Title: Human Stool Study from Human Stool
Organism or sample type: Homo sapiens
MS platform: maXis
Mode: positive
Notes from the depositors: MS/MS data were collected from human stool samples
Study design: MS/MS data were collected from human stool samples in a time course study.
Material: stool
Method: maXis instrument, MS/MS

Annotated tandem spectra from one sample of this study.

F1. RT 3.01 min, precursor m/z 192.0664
118.066 ... 7 (C8H8N+ loss of C2H2O3)
128.050 ... 82 (C9H6N+ loss of CH2O2 + H2O)
129.052 ... 9
132.045 ... 25 (C8H6NO+ (piece *C1C(O)=Nc2ccccc21))
146.061 ... 100 (C9H8NO+ loss of CH2O2)
147.063 ... 13
-> Putatively (2-oxo-2,3-dihydro-1H-indol-3-yl)acetic acid (C10H9NO3, [M+H]+): O=C(O)CC1C(O)=Nc2ccccc21. Compound class: Organoheterocyclic compounds / Indoles and derivatives.

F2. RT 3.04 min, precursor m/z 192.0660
104.050 ... 4 (C7H6N+ loss of C3H4O3)
118.066 ... 6 (C8H8N+ loss of C2H2O3)
128.050 ... 89 (C9H6N+ loss of CH2O2 + H2O)
129.052 ... 8
132.045 ... 20 (C8H6NO+ (piece *C1C(O)=Nc2ccccc21))
146.061 ... 100 (C9H8NO+ loss of CH2O2)
147.064 ... 13
-> Level 2: (2-oxo-2,3-dihydro-1H-indol-3-yl)acetic acid | C10H9NO3 | [M+H]+ | O=C(O)CC1C(O)=Nc2ccccc21. Belongs to Organoheterocyclic compounds > Indoles and derivatives.

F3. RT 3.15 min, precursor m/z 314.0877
120.045 ... 16 (C7H6NO+ loss of C6H10O7)
135.030 ... 3
148.039 ... 100 (C8H6NO2+ loss of C5H10O6)
149.042 ... 10
166.050 ... 52 (C8H8NO3+ loss of C5H8O5)
167.053 ... 5
180.065 ... 4
296.081 ... 3
-> C13H16NO8+; most likely C13H15NO8 as [M+H]+. No structure assigned. Confidence 0.99.

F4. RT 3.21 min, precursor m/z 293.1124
120.042 ... 8
136.077 ... 7 (C8H10NO+ loss of C6H7NO4)
148.040 ... 8 (C8H6NO2+ loss of C6H11NO3)
172.074 ... 8 (C11H10NO+ loss of C3H7NO4)
174.055 ... 10 (C10H8NO2+ loss of C4H9NO3)
180.095 ... 7
212.067 ... 10
214.087 ... 8 (C13H12NO2+ loss of CH5NO3)
222.048 ... 7
230.082 ... 8 (C13H12NO3+ loss of CH5NO2)
232.094 ... 11
258.075 ... 100 (C14H12NO4+ loss of H2O + NH3)
259.079 ... 22
275.102 ... 49 (C14H15N2O4+ loss of H2O)
276.091 ... 21
277.084 ... 6 (C13H13N2O5+ loss of CH4)
291.145 ... 6
293.116 ... 6 (precursor)
-> The ion is C14H17N2O5+. Confidence 1.00.

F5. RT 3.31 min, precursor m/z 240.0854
106.064 ... 27 (C7H8N+ loss of C4H6O5)
107.036 ... 9
118.066 ... 3
134.021 ... 4
134.059 ... 19 (C8H8NO+ loss of C3H6O4)
135.031 ... 60 (C4H7O5+ loss of C7H7N)
136.034 ... 10
153.041 ... 26
154.042 ... 3
162.054 ... 100 (C9H8NO2+ loss of C2H6O3)
163.058 ... 8
175.123 ... 5
180.064 ... 29 (C9H10NO3+ loss of C2H4O2)
181.067 ... 4
222.075 ... 4
-> The ion is C11H14NO5+. Likely class: Carboxylic acids and derivatives. Confidence 1.00.

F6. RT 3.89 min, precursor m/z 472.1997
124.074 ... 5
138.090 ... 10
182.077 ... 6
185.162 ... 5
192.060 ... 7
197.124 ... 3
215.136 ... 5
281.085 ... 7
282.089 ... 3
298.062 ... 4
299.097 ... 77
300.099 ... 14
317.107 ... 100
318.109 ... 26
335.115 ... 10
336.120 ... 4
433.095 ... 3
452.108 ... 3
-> Not annotated.

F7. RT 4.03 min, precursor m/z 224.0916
92.049 ... 5
95.060 ... 3
108.045 ... 57 (C6H6NO+ loss of C5H8O3)
110.060 ... 8
136.039 ... 100 (C7H6NO2+ loss of C4H8O2)
137.043 ... 7
178.085 ... 7 (C10H12NO2+ loss of CH2O2)
180.100 ... 5 (C10H14NO2+ loss of CO2)
206.080 ... 32 (C11H12NO3+ loss of H2O)
207.085 ... 4
224.092 ... 4 (precursor)
-> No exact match. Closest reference: N-Acetyl Mesalazine, CC(=O)Nc1ccc(O)c(C(=O)O)c1 ([M+H]+ 196.0604), shifted by +28.0313 (+C2H4). (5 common, 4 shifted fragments) Formula C11H13NO4, [M+H]+. The formula is firmer than the structure.

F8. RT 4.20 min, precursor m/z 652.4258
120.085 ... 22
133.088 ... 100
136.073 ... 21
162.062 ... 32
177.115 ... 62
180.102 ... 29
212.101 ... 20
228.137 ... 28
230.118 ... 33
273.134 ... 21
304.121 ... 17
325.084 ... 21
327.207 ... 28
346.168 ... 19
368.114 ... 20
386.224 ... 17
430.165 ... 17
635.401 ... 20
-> Not annotated.

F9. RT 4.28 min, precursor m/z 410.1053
178.052 ... 5
239.049 ... 4
240.053 ... 4
318.091 ... 6
320.070 ... 11
321.074 ... 5
329.058 ... 5
330.091 ... 7
331.080 ... 5
338.082 ... 4
346.087 ... 11 (C17H9FN7O+ loss of CH2O2 + H2O)
374.083 ... 100 (C18H9FN7O2+ loss of 2 H2O)
375.084 ... 21
376.089 ... 4
392.093 ... 79 (C18H11FN7O3+ loss of H2O)
393.095 ... 19
394.099 ... 5
410.105 ... 20 (precursor)
-> Precursor ion composition C18H13FN7O4+; no structure assigned.

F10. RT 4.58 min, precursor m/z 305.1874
95.086 ... 5 (C7H11+)
108.081 ... 17 (C7H10N+ loss of C10H15NO3)
120.082 ... 13 (C8H10N+ loss of C9H15NO3)
121.089 ... 8
124.076 ... 17 (C7H10NO+ loss of C10H15NO2)
138.092 ... 17 (C8H12NO+ loss of C9H13NO2)
162.091 ... 10 (C10H12NO+ loss of C7H13NO2)
166.087 ... 16 (C9H12NO2+ loss of C8H13NO)
167.093 ... 6
180.103 ... 100 (C10H14NO2+ loss of C7H11NO)
181.105 ... 10
217.173 ... 4
245.165 ... 15 (C15H21N2O+ loss of C2H4O2)
246.170 ... 3
-> The ion is C17H25N2O3+. Confidence 0.98.

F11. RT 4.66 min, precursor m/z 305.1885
95.086 ... 3
108.082 ... 20 (C7H10N+ loss of C10H15NO3)
120.082 ... 16 (C8H10N+ loss of C9H15NO3)
121.090 ... 9
122.096 ... 4 (C8H12N+ loss of C9H13NO3)
124.077 ... 20 (C7H10NO+ loss of C10H15NO2)
138.092 ... 22 (C8H12NO+ loss of C9H13NO2)
162.092 ... 10 (C10H12NO+ loss of C7H13NO2)
166.087 ... 17 (C9H12NO2+ loss of C8H13NO)
167.093 ... 6
168.102 ... 4 (C9H14NO2+ loss of C8H11NO)
180.103 ... 100 (C10H14NO2+ loss of C7H11NO)
181.106 ... 12
217.169 ... 4
231.129 ... 3
245.165 ... 18 (C15H21N2O+ loss of C2H4O2)
246.168 ... 4
-> The ion is C17H25N2O3+. Confidence 0.98.

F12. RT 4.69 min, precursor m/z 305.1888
95.086 ... 3
108.082 ... 17 (C7H10N+ loss of C10H15NO3)
120.081 ... 13 (C8H10N+ loss of C9H15NO3)
121.090 ... 10
124.077 ... 19 (C7H10NO+ loss of C10H15NO2)
138.092 ... 19 (C8H12NO+ loss of C9H13NO2)
139.095 ... 3
162.092 ... 9 (C10H12NO+ loss of C7H13NO2)
166.087 ... 14 (C9H12NO2+ loss of C8H13NO)
167.094 ... 5
168.101 ... 3
180.103 ... 100 (C10H14NO2+ loss of C7H11NO)
181.106 ... 11
231.127 ... 3
245.166 ... 19 (C15H21N2O+ loss of C2H4O2)
-> The ion is C17H25N2O3+. Confidence 0.98.

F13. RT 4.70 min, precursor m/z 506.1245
120.080 ... 4
152.105 ... 3
160.043 ... 3
180.106 ... 9
200.142 ... 5
215.141 ... 5
219.149 ... 3
452.091 ... 41 (C20H12F2N7O4+ loss of 3 H2O)
453.093 ... 10
454.096 ... 4
470.102 ... 100 (C20H14F2N7O5+ loss of 2 H2O)
471.103 ... 35
472.109 ... 9
488.113 ... 100 (C20H16F2N7O6+ loss of H2O)
488.193 ... 5
489.115 ... 26
490.118 ... 11
506.123 ... 49 (precursor)
-> Level 4: C20H18F2N7O7+.

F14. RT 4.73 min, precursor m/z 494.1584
135.037 ... 6
148.041 ... 14
166.050 ... 12
180.062 ... 5
180.104 ... 8
182.116 ... 5
438.073 ... 5
448.152 ... 5 (C22H19FN7O3+ loss of CH2O2)
457.088 ... 4
458.138 ... 67 (C23H17FN7O3+ loss of 2 H2O)
459.139 ... 22
460.146 ... 11
474.109 ... 5
476.151 ... 100 (C23H19FN7O4+ loss of H2O)
477.153 ... 17
478.154 ... 7
492.257 ... 10
494.159 ... 39 (precursor)
-> Level 4: C23H21FN7O5+.

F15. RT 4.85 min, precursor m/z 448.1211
384.104 ... 9 (C20H11FN7O+ loss of CH2O2 + H2O)
412.100 ... 100 (C21H11FN7O2+ loss of 2 H2O)
413.102 ... 29
414.104 ... 5
430.109 ... 93 (C21H13FN7O3+ loss of H2O)
431.113 ... 24
432.118 ... 4
448.121 ... 22 (precursor)
-> Formula only (level 4): ion C21H15FN7O4+; adduct uncertain.

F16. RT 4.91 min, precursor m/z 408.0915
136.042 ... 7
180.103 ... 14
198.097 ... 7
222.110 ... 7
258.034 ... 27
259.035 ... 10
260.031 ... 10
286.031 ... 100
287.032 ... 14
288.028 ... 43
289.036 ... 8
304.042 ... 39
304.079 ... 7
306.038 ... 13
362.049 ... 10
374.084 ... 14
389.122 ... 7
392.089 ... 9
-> Unknown.

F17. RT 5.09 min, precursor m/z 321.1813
108.081 ... 75 (C7H10N+)
109.084 ... 4
122.098 ... 4 (C8H12N+ loss of C9H13NO4)
126.091 ... 19 (C7H12NO+ loss of C10H13NO3)
134.096 ... 6 (C9H12N+ loss of C8H13NO4)
136.075 ... 71 (C8H10NO+ loss of C9H15NO3)
137.078 ... 6
150.091 ... 100 (C9H12NO+ loss of C8H13NO3)
151.094 ... 10
168.102 ... 63 (C9H14NO2+ loss of C8H11NO2)
169.104 ... 9
178.085 ... 40 (C10H12NO2+ loss of C7H13NO2)
179.086 ... 4
196.096 ... 23 (C10H14NO3+ loss of C7H11NO)
233.164 ... 8 (C14H21N2O+ loss of C3H4O3)
261.157 ... 6 (C15H21N2O2+ loss of C2H4O2)
275.175 ... 8 (C16H23N2O2+ loss of CH2O2)
285.160 ... 4
-> C17H25N2O4+; most likely C17H24N2O4 as [M+H]+. No structure assigned. Confidence 0.90.

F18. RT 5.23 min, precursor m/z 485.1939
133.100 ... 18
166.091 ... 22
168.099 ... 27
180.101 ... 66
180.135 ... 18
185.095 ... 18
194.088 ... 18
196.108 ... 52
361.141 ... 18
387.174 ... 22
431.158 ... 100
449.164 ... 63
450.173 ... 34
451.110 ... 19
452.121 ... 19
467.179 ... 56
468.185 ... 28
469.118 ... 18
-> Unassigned.

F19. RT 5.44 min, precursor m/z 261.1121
103.055 ... 53 (C8H7+ loss of C7H10O4)
104.061 ... 52
105.067 ... 82
115.052 ... 20
121.063 ... 33 (C8H9O+ loss of C7H8O3)
129.071 ... 20 (C10H9+ loss of C5H8O4)
131.049 ... 37 (C9H7O+ loss of C6H10O3)
132.056 ... 64
141.067 ... 28
142.078 ... 26
145.063 ... 37 (C10H9O+ loss of C5H8O3)
149.059 ... 100 (C9H9O2+ loss of C6H8O2)
153.067 ... 23
172.085 ... 19
200.079 ... 36
243.103 ... 34 (C15H15O3+ loss of H2O)
244.105 ... 21
261.111 ... 50 (precursor)
-> The ion is C15H17O4+. Confidence 0.95.

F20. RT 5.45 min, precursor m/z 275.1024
93.055 ... 5 (C3H9O3+ loss of C11H6N2O)
122.060 ... 16 (C7H8NO+ loss of C7H7NO3)
158.093 ... 5
173.108 ... 8 (C11H13N2+ loss of C3H2O4)
184.079 ... 5
186.086 ... 12
189.103 ... 6 (C11H13N2O+ loss of C3H2O3)
200.059 ... 7
201.065 ... 12 (C11H9N2O2+ loss of C3H6O2)
201.101 ... 26 (C12H13N2O+ loss of C2H2O3)
202.079 ... 5
213.103 ... 10 (C13H13N2O+ loss of CH2O3)
214.074 ... 6
229.096 ... 44 (C13H13N2O2+ loss of CH2O2)
230.103 ... 11
257.091 ... 100 (C14H13N2O3+ loss of H2O)
258.096 ... 20
275.102 ... 14 (precursor)
-> C14H15N2O4+; most likely C14H14N2O4 as [M+H]+. No structure assigned. Likely class: Pyridines and derivatives. Confidence 0.93.

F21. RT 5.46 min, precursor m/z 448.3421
128.070 ... 26 (C6H10NO2+)
161.132 ... 5 (C12H17+)
255.210 ... 3
273.219 ... 5 (C19H29O+ loss of C8H17NO3)
430.331 ... 100 (C27H44NO3+ loss of H2O)
431.334 ... 32
432.335 ... 6
-> The ion is C27H46NO4+. Likely class: Steroids and steroid derivatives. Confidence 1.00.

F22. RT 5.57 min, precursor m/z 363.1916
108.081 ... 5 (C7H10N+)
126.091 ... 7 (C7H12NO+)
150.091 ... 19 (C9H12NO+)
167.142 ... 4
168.102 ... 6 (C9H14NO2+ loss of C10H13NO3)
178.086 ... 100 (C10H12NO2+ loss of C9H15NO3)
179.089 ... 18
180.096 ... 3
195.084 ... 3
196.096 ... 8 (C10H14NO3+ loss of C9H13NO2)
219.138 ... 4
220.096 ... 82 (C12H14NO3+ loss of C7H13NO2)
221.098 ... 6
237.147 ... 4
238.107 ... 20 (C12H16NO4+ loss of C7H11NO)
238.145 ... 3
239.116 ... 3
-> The ion is C19H27N2O5+. Confidence 0.91.

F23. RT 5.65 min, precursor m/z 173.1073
103.054 ... 7 (C8H7+ loss of C3H6N2)
105.070 ... 13 (C8H9+ loss of C3H4N2)
106.073 ... 3
117.055 ... 5
118.060 ... 2
120.081 ... 4 (C8H10N+ loss of C3H3N)
130.064 ... 9 (C9H8N+ loss of C2H5N)
131.071 ... 8
132.077 ... 5
142.051 ... 2
143.058 ... 2
146.096 ... 15 (C10H12N+ loss of HCN)
156.068 ... 2
157.075 ... 12 (C10H9N2+ loss of CH4)
158.083 ... 22
159.085 ... 3
171.091 ... 8
173.107 ... 100 (precursor)
-> The ion is C11H13N2+. Likely class: Diazanaphthalenes. Confidence 0.99.

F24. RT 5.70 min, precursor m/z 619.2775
168.101 ... 4
180.102 ... 26 (C10H14NO2+)
303.170 ... 5
311.104 ... 38
312.106 ... 10
329.113 ... 100
330.117 ... 25
331.119 ... 7
331.167 ... 3
458.167 ... 4 (C26H24N3O5+ loss of C7H15NO3)
475.991 ... 4
476.183 ... 14
494.194 ... 40
495.193 ... 13
496.192 ... 4 (C27H30NO8+ loss of C6H9N3)
540.003 ... 4
601.264 ... 7 (C33H37N4O7+ loss of H2O)
619.277 ... 44 (precursor)
-> C33H39N4O8+; most likely C33H38N4O8 as [M+H]+. No structure assigned. Confidence 0.90.

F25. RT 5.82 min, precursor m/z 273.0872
120.045 ... 12 (C7H6NO+ loss of C7H7NO3)
154.064 ... 10 (C11H8N+ loss of C3H5NO4)
156.068 ... 9
157.078 ... 15
171.091 ... 17 (C11H11N2+ loss of C3H2O4)
182.059 ... 17 (C12H8NO+ loss of C2H5NO3)
184.067 ... 10
185.068 ... 8
187.088 ... 10 (C11H11N2O+ loss of C3H2O3)
199.086 ... 45 (C12H11N2O+ loss of C2H2O3)
200.089 ... 11
212.059 ... 24
227.082 ... 52 (C13H11N2O2+ loss of CH2O2)
240.054 ... 16
255.079 ... 100 (C14H11N2O3+ loss of H2O)
256.083 ... 12
257.051 ... 8
273.085 ... 15 (precursor)
-> C14H13N2O4+; most likely C14H12N2O4 as [M+H]+. No structure assigned. Confidence 0.83.

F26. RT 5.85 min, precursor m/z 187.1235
103.056 ... 4
105.070 ... 7 (C8H9+ loss of C4H6N2)
120.080 ... 3 (C8H10N+ loss of C4H5N)
130.067 ... 17 (C9H8N+ loss of C3H7N)
131.072 ... 17
132.075 ... 3
146.091 ... 15
147.096 ... 5
155.069 ... 3
157.075 ... 4 (C10H9N2+ loss of C2H6)
159.090 ... 7 (C10H11N2+ loss of C2H4)
160.100 ... 2
161.105 ... 3
171.091 ... 8 (C11H11N2+ loss of CH4)
172.100 ... 9
173.099 ... 3
185.110 ... 3
187.123 ... 100 (precursor)
-> C12H15N2+; most likely C12H14N2 as [M+H]+. No structure assigned. Likely class: Diazanaphthalenes. Confidence 0.95.
Possible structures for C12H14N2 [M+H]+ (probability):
  2,3,6,7-tetramethylquinoxaline, Cc1cc2nc(C)c(C)nc2cc1C: 0.32
  none of these: 0.68

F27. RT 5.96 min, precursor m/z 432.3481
112.076 ... 20 (C6H10NO+)
121.103 ... 5 (C9H13+)
131.087 ... 5 (C10H11+)
145.099 ... 6
146.032 ... 5
147.117 ... 5 (C11H15+)
151.123 ... 13
161.133 ... 28 (C12H17+)
162.133 ... 8
180.103 ... 11 (C10H14NO2+)
207.113 ... 42
255.212 ... 18 (C19H27+ loss of C8H19NO3)
273.222 ... 28 (C19H29O+ loss of C8H17NO2)
274.223 ... 6
414.339 ... 100 (C27H44NO2+ loss of H2O)
415.341 ... 39
416.344 ... 5
432.347 ... 17 (precursor)
-> C27H46NO3+; most likely C27H45NO3 as [M+H]+. No structure assigned. Likely class: Steroids and steroid derivatives. Confidence 0.92.
Possible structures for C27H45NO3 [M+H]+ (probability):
  CC1CNC2(OC3CC4C5CCC6CC(O)CCC6(C)C5CCC4(C)C3C2C)C(O)C1: 0.09
  CC1CNC2C(C)C3C(CC4C5CCC6CC(O)CCC6(C)C5CCC43C)OC2(O)C1: 0.04
  CC1CNC2(CC1O)OC1CC3C4CCC5CC(O)CCC5(C)C4CCC3(C)C1C2C: 0.04
  none of these: 0.83

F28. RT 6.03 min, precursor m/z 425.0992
180.101 ... 11
241.062 ... 12 (C13H9N2O3+ loss of C8H8O5)
315.078 ... 20 (C19H11N2O3+ loss of C2H6O5)
317.088 ... 13
333.088 ... 40 (C19H13N2O4+ loss of C2H4O4)
334.089 ... 14
345.081 ... 10
361.081 ... 53 (C20H13N2O5+ loss of CH2O2 + H2O)
362.086 ... 12
371.067 ... 57 (C21H11N2O5+ loss of 3 H2O)
372.071 ... 13
389.078 ... 100 (C21H13N2O6+ loss of 2 H2O)
390.078 ... 21
392.223 ... 42
407.088 ... 43 (C21H15N2O7+ loss of H2O)
408.097 ... 12
410.234 ... 16
425.099 ... 17 (precursor)
-> C21H17N2O8+; most likely C21H16N2O8 as [M+H]+. No structure assigned. Confidence 0.90.

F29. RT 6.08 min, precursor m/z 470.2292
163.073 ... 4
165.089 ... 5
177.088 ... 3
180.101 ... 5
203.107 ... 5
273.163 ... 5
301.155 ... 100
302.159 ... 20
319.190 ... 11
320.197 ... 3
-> Not annotated.
